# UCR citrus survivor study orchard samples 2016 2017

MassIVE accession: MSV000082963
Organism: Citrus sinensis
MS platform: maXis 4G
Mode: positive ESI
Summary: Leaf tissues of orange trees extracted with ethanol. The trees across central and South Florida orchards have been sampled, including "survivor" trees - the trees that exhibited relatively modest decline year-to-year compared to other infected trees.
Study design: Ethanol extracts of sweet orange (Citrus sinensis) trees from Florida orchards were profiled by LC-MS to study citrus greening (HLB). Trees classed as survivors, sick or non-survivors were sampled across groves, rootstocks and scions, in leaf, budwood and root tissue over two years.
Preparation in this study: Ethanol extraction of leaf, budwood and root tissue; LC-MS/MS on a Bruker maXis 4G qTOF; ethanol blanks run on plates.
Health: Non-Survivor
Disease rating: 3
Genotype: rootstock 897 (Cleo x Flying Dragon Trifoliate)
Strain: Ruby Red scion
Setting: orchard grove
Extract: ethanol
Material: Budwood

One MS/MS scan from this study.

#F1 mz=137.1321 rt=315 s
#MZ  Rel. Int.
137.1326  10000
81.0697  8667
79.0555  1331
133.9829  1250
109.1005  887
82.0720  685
Ion formula C10H17+; adduct and structure open.
Annotated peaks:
137.1326 = precursor
109.1005 = C8H13+ loss of C2H4
81.0697 = C6H9+ loss of C4H8
